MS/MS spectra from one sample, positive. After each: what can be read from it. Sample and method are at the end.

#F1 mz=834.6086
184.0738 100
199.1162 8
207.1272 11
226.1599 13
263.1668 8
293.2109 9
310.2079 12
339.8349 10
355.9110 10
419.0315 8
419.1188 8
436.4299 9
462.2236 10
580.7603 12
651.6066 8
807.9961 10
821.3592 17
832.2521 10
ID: phosphatidylcholine; PC 40:6; C48H84NO8P; [M+H]+. RT = 6.5 min.
Assigned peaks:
- 184.0738 = C5H15NO4P+
- 263.1668 = C16H23O3+
- 293.2109 = C18H29O3+
- 462.2236 = C21H37NO8P+

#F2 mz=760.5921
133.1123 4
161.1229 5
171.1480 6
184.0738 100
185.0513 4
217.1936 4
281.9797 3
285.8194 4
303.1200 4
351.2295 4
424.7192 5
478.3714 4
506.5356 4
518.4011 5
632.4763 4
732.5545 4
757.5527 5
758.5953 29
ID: phosphatidylcholine; PC 34:1; C42H82NO8P; [M+H]+. RT = 8.8 min.
Assigned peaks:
- 184.0738 = C5H15NO4P+
- 217.1936 = C16H25+
- 518.4011 = C28H57NO5P+

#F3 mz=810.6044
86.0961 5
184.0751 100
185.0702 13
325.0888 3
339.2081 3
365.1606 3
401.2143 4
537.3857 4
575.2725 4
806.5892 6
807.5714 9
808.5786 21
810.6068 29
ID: PC 38:4, C46H84NO8P, [M+H]+; phosphatidylcholine by its class-specific fragments. RT = 9.2 min.
Assigned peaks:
- 86.0961 = C5H12N+
- 810.6068 = C46H85NO8P+ (precursor)

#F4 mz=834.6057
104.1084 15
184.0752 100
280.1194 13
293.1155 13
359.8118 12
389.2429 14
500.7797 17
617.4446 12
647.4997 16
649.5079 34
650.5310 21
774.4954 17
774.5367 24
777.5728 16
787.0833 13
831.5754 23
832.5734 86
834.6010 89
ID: Lipid: PC 40:6 (C48H84NO8P, [M+H]+). RT = 9.3 min.
Assigned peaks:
- 104.1084 = C5H14NO+
- 280.1194 = C14H18NO5+
- 647.4997 = C36H72O7P+ (loss of C12H13NO)
- 834.6010 = C48H85NO8P+ (precursor)

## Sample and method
Sample origin: Homo sapiens
Mass spectrometer: maXis
Study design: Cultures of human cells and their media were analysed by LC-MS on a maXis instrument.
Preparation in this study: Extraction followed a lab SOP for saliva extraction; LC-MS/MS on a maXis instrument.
Sample metadata: material: cell culture; method: maXis
Project: Human cell cultures
Tags: cell cultures, media
